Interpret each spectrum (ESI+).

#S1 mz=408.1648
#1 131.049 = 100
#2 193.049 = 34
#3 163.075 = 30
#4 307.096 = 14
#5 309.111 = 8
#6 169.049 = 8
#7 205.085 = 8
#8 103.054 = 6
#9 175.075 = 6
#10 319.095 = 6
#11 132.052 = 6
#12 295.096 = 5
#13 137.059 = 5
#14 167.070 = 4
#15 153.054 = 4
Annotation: Likely formula C20H22O8 ([M+NH4]+, ion C20H26NO8+). Estimated probability 0.95. RT 8.6 min.
Annotated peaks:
103.054 C8H7+
131.049 C9H7O+
137.059 C8H9O2+
153.054 C8H9O3+
163.075 C10H11O2+
167.070 C9H11O3+
169.049 C8H9O4+
175.075 C11H11O2+
193.049 C10H9O4+
205.085 C12H13O3+
295.096 C18H15O4+
307.096 C19H15O4+
309.111 C19H17O4+
319.095 C20H15O4+

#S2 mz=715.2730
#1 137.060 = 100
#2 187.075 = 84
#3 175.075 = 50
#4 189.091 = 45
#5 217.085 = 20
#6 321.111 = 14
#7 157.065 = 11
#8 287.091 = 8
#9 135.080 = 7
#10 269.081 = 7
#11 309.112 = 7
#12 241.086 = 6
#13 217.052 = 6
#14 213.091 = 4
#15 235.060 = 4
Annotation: The ion is C40H43O12+. Estimated probability 0.94. RT 8.3 min.
Annotated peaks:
135.080 C9H11O+
137.060 C8H9O2+
157.065 C11H9O+
175.075 C11H11O2+
187.075 C12H11O2+
189.091 C12H13O2+
213.091 C14H13O2+
217.085 C13H13O3+
235.060 C12H11O5+
241.086 C15H13O3+
269.081 C16H13O4+
287.091 C16H15O5+
309.112 C19H17O4+
321.111 C20H17O4+

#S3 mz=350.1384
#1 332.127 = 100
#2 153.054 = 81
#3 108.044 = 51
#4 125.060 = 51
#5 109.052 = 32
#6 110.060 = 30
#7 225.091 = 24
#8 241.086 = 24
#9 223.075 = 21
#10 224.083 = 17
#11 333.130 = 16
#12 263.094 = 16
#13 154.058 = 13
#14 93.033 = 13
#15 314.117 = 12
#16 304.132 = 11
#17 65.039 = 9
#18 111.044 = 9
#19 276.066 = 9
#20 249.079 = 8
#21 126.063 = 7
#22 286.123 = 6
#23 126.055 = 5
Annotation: The ion is C21H20NO4+. Estimated probability 0.91. RT 8.5 min.
Annotated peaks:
65.039 C5H5+
93.033 C6H5O+
108.044 C6H6NO+
110.060 C6H8NO+
111.044 C6H7O2+
125.060 C7H9O2+
126.055 C6H8NO2+
153.054 C8H9O3+
223.075 C15H11O2+
225.091 C15H13O2+
241.086 C15H13O3+
276.066 C17H10NO3+
286.123 C20H16NO+
304.132 C20H18NO2+
314.117 C21H16NO2+
332.127 C21H18NO3+

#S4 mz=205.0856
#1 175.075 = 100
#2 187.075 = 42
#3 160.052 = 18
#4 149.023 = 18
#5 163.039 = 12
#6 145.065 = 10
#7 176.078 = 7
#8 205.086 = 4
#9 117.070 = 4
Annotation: The ion is C12H13O3+. Possibly formed in the source. Estimated probability 1.00. RT 8.4 min.
Annotated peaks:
117.070 C9H9+
145.065 C10H9O+
149.023 C8H5O3+
163.039 C9H7O3+
175.075 C11H11O2+
187.075 C12H11O2+
205.086 C12H13O3+ precursor

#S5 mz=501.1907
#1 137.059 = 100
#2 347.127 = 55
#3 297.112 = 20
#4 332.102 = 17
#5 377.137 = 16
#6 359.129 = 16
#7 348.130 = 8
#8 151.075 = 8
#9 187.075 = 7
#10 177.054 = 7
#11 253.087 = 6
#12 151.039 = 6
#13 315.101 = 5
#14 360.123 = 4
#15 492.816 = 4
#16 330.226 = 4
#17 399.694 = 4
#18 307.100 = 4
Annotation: The ion is C30H29O7+. Another ion of the same compound would help confirm this. Estimated probability 0.97. RT 8.4 min.
Annotated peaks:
137.059 C8H9O2+
151.039 C8H7O3+
151.075 C9H11O2+
177.054 C10H9O3+
187.075 C12H11O2+
253.087 C16H13O3+
297.112 C18H17O4+
315.101 C21H15O3+
347.127 C22H19O4+
359.129 C23H19O4+
377.137 C23H21O5+

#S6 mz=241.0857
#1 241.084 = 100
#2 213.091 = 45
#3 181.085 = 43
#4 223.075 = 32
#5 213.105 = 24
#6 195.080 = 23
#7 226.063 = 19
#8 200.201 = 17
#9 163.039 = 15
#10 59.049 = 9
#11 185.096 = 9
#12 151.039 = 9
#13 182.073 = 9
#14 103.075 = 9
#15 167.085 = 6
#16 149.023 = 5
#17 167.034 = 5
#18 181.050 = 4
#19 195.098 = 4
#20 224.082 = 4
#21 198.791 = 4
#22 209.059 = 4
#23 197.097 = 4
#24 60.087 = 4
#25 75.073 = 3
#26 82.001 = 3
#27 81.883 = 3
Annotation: The ion is C15H13O3+. Estimated probability 1.00. RT 8.4 min.
Annotated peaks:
59.049 C3H7O+
149.023 C8H5O3+
151.039 C8H7O3+
163.039 C9H7O3+
167.085 C13H11+
185.096 C13H13O+
195.080 C14H11O+
197.097 C14H13O+
209.059 C14H9O2+
213.091 C14H13O2+
223.075 C15H11O2+
241.084 C15H13O3+ precursor

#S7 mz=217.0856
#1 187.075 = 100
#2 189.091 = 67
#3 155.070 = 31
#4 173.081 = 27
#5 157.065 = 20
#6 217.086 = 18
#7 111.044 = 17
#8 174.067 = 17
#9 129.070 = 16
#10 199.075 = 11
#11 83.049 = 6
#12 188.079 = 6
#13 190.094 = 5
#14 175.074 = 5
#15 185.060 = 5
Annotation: The ion is C13H13O3+. Estimated probability 1.00. RT 8.4 min.
Annotated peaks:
83.049 C5H7O+
111.044 C6H7O2+
129.070 C10H9+
157.065 C11H9O+
175.074 C11H11O2+
185.060 C12H9O2+
187.075 C12H11O2+
189.091 C12H13O2+
199.075 C13H11O2+
217.086 C13H13O3+ precursor

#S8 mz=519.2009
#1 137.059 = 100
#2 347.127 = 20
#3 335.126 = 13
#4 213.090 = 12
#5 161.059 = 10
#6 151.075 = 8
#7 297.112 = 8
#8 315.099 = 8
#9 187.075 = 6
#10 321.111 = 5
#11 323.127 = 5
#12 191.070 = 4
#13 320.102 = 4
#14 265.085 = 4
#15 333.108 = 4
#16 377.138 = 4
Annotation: The ion is C30H31O8+. Estimated probability 0.99. RT 8.5 min.
Annotated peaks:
137.059 C8H9O2+
151.075 C9H11O2+
161.059 C10H9O2+
187.075 C12H11O2+
191.070 C11H11O3+
213.090 C14H13O2+
265.085 C17H13O3+
297.112 C18H17O4+
315.099 C21H15O3+
321.111 C20H17O4+
323.127 C20H19O4+
335.126 C21H19O4+
347.127 C22H19O4+
377.138 C23H21O5+

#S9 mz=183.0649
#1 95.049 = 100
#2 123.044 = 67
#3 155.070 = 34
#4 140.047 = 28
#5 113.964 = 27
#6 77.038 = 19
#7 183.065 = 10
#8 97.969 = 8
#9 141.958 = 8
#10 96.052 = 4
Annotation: Putatively Syringaldehyde (C9H10O4, [M+H]+): COc1cc(C=O)cc(OC)c1O. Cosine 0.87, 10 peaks. RT 8.3 min.
Annotated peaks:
77.038 C6H5+ phenyl
95.049 C6H7O+
123.044 C7H7O2+
155.070 C8H11O3+
183.065 C9H11O4+ precursor

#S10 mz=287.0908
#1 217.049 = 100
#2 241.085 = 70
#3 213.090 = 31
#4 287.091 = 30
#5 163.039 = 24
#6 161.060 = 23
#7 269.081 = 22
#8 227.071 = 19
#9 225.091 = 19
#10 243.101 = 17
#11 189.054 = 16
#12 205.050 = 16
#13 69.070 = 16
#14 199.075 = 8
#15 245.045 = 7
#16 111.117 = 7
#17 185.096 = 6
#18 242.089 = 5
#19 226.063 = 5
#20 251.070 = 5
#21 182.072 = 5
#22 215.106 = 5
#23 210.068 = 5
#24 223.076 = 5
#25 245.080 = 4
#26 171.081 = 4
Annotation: The ion is C16H15O5+. Estimated probability 1.00. RT 8.4 min.
Annotated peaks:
69.070 C5H9+
161.060 C10H9O2+
163.039 C9H7O3+
171.081 C12H11O+
185.096 C13H13O+
189.054 C11H9O3+
199.075 C13H11O2+
205.050 C11H9O4+
213.090 C14H13O2+
215.106 C14H15O2+
217.049 C12H9O4+
223.076 C15H11O2+
225.091 C15H13O2+
227.071 C14H11O3+
241.085 C15H13O3+
243.101 C15H15O3+
245.045 C13H9O5+
245.080 C14H13O4+
251.070 C16H11O3+
269.081 C16H13O4+
287.091 C16H15O5+ precursor

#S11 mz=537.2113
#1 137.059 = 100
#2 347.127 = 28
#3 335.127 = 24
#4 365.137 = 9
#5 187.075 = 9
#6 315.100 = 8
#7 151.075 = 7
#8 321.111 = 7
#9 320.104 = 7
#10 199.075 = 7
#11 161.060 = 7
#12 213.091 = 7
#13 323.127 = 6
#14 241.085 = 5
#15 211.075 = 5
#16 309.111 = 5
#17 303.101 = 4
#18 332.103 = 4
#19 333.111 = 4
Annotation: Likely formula C30H32O9 ([M+H]+, ion C30H33O9+). Estimated probability 0.94. RT 8.5 min.
Annotated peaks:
137.059 C8H9O2+
151.075 C9H11O2+
161.060 C10H9O2+
187.075 C12H11O2+
199.075 C13H11O2+
211.075 C14H11O2+
213.091 C14H13O2+
241.085 C15H13O3+
303.101 C20H15O3+
309.111 C19H17O4+
315.100 C21H15O3+
321.111 C20H17O4+
323.127 C20H19O4+
333.111 C21H17O4+
335.127 C21H19O4+
347.127 C22H19O4+
365.137 C22H21O5+

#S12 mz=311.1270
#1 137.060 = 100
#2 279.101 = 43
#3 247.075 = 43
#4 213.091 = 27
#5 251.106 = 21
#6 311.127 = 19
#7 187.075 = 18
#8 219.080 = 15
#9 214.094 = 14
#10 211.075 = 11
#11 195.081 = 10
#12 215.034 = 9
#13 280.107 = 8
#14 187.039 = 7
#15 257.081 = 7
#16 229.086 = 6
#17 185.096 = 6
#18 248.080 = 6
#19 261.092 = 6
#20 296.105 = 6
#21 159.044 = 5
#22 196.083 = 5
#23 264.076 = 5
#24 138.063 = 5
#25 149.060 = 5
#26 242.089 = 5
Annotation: The ion is C19H19O4+. Estimated probability 0.99. RT 8.4 min.
Annotated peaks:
137.060 C8H9O2+
149.060 C9H9O2+
159.044 C10H7O2+
185.096 C13H13O+
187.039 C11H7O3+
187.075 C12H11O2+
195.081 C14H11O+
211.075 C14H11O2+
213.091 C14H13O2+
215.034 C12H7O4+
219.080 C16H11O+
229.086 C14H13O3+
247.075 C17H11O2+
251.106 C17H15O2+
257.081 C15H13O4+
261.092 C18H13O2+
279.101 C18H15O3+
311.127 C19H19O4+ precursor

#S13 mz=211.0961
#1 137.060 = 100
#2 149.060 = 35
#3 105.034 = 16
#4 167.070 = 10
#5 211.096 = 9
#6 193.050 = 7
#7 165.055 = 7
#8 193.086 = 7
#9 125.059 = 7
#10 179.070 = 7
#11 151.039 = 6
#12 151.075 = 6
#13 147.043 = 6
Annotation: The ion is C11H15O4+. Estimated probability 1.00. RT 8.4 min.
Annotated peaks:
105.034 C7H5O+
125.059 C7H9O2+
137.060 C8H9O2+
147.043 C9H7O2+
149.060 C9H9O2+
151.039 C8H7O3+
151.075 C9H11O2+
165.055 C9H9O3+
167.070 C9H11O3+
179.070 C10H11O3+
193.086 C11H13O3+
211.096 C11H15O4+ precursor

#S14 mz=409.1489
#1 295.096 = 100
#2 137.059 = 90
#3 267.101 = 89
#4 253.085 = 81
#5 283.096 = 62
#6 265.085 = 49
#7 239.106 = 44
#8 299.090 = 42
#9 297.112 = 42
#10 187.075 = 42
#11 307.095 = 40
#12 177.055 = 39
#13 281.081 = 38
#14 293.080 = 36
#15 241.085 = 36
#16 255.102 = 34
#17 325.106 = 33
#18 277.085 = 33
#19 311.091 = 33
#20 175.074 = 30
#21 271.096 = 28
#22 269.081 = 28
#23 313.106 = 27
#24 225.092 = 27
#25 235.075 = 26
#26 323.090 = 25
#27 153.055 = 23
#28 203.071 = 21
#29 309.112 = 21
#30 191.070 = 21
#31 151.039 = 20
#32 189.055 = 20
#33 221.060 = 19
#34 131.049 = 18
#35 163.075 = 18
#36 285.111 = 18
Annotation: Likely formula C20H24O9 ([M+H]+, ion C20H25O9+). Estimated probability 0.95. RT 8.5 min.
Annotated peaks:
131.049 C9H7O+
137.059 C8H9O2+
151.039 C8H7O3+
153.055 C8H9O3+
163.075 C10H11O2+
175.074 C11H11O2+
177.055 C10H9O3+
187.075 C12H11O2+
189.055 C11H9O3+
191.070 C11H11O3+
203.071 C12H11O3+
221.060 C15H9O2+
225.092 C15H13O2+
239.106 C16H15O2+
241.085 C15H13O3+
255.102 C16H15O3+
265.085 C17H13O3+
267.101 C17H15O3+
271.096 C16H15O4+
277.085 C18H13O3+
281.081 C17H13O4+
283.096 C17H15O4+
285.111 C17H17O4+
293.080 C18H13O4+
295.096 C18H15O4+
297.112 C18H17O4+
299.090 C17H15O5+
307.095 C19H15O4+
309.112 C19H17O4+
311.091 C18H15O5+
313.106 C18H17O5+
323.090 C19H15O5+
325.106 C19H17O5+

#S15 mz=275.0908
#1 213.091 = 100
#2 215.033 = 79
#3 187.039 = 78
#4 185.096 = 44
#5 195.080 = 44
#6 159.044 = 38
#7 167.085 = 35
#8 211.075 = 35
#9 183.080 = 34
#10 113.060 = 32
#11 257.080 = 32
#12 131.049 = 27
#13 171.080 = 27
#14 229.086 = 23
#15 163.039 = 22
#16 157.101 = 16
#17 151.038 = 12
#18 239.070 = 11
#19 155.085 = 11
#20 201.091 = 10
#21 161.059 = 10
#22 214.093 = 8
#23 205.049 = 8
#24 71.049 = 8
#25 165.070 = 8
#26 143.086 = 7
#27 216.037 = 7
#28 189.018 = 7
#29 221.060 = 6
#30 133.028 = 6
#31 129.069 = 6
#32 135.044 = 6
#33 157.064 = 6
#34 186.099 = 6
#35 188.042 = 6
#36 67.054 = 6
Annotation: Likely formula C15H14O5 ([M+H]+, ion C15H15O5+). Estimated probability 0.84. RT 8.6 min.
Annotated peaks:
67.054 C5H7+
71.049 C4H7O+
113.060 C6H9O2+
129.069 C10H9+
131.049 C9H7O+
133.028 C8H5O2+
135.044 C8H7O2+
143.086 C11H11+
151.038 C8H7O3+
155.085 C12H11+
157.064 C11H9O+
157.101 C12H13+
159.044 C10H7O2+
161.059 C10H9O2+
163.039 C9H7O3+
165.070 C13H9+
167.085 C13H11+
171.080 C12H11O+
183.080 C13H11O+
185.096 C13H13O+
187.039 C11H7O3+
195.080 C14H11O+
201.091 C13H13O2+
205.049 C11H9O4+
211.075 C14H11O2+
213.091 C14H13O2+
215.033 C12H7O4+
221.060 C15H9O2+
229.086 C14H13O3+
239.070 C15H11O3+
257.080 C15H13O4+

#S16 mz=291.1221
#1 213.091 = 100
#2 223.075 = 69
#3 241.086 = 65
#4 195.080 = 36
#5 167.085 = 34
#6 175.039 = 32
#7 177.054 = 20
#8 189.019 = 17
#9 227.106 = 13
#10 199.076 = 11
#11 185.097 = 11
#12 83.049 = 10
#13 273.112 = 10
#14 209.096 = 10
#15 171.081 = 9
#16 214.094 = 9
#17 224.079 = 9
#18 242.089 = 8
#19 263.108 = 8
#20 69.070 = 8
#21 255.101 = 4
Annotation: Likely formula C16H18O5 ([M+H]+, ion C16H19O5+). Estimated probability 0.98. RT 8.4 min.
Annotated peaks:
69.070 C5H9+
83.049 C5H7O+
167.085 C13H11+
171.081 C12H11O+
175.039 C10H7O3+
177.054 C10H9O3+
185.097 C13H13O+
195.080 C14H11O+
199.076 C13H11O2+
209.096 C15H13O+
213.091 C14H13O2+
223.075 C15H11O2+
227.106 C15H15O2+
241.086 C15H13O3+
255.101 C16H15O3+
273.112 C16H17O4+
Ranked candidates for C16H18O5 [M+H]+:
COC(=O)C1(O)c2ccccc2C(=O)C1(O)CC=C(C)C, p=0.39
COC(=O)C1(O)c2ccccc2C(=O)C12CCC(C)(C)O2, p=0.08
not listed, p=0.53

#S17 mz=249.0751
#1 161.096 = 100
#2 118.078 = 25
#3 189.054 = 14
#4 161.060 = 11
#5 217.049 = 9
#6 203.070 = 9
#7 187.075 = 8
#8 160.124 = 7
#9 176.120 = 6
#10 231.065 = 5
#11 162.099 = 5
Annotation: The ion is C13H13O5+. Estimated probability 0.94. RT 8.5 min.
Annotated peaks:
161.060 C10H9O2+
161.096 C11H13O+
187.075 C12H11O2+
189.054 C11H9O3+
203.070 C12H11O3+
217.049 C12H9O4+
231.065 C13H11O4+

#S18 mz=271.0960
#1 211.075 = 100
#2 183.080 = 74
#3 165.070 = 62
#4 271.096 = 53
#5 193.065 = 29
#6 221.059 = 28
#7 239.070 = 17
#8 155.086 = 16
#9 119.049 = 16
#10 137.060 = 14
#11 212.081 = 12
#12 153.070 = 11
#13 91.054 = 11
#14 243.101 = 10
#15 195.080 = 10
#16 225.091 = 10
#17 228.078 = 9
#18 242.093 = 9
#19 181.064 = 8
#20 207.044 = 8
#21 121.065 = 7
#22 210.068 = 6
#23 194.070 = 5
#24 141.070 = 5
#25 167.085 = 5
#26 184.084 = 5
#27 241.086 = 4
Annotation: The ion is C16H15O4+. Likely class: Stilbenes. Estimated probability 1.00. RT 8.5 min.
Annotated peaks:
91.054 C7H7+
119.049 C8H7O+
121.065 C8H9O+
137.060 C8H9O2+
141.070 C11H9+
153.070 C12H9+
155.086 C12H11+
165.070 C13H9+
167.085 C13H11+
181.064 C13H9O+
183.080 C13H11O+
193.065 C14H9O+
195.080 C14H11O+
211.075 C14H11O2+
221.059 C15H9O2+
225.091 C15H13O2+
239.070 C15H11O3+
241.086 C15H13O3+
243.101 C15H15O3+
271.096 C16H15O4+ precursor

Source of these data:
Organisms in the study include: Bacteria, Fungi
MS platform: Q Exactive Plus
Study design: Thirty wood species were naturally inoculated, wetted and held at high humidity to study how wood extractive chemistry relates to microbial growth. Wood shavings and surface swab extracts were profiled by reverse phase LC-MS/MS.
Method: reverse phase LC-MS/MS, Q Exactive Plus
Material: wood shavings extract
Extract: 50% methanol soak
Data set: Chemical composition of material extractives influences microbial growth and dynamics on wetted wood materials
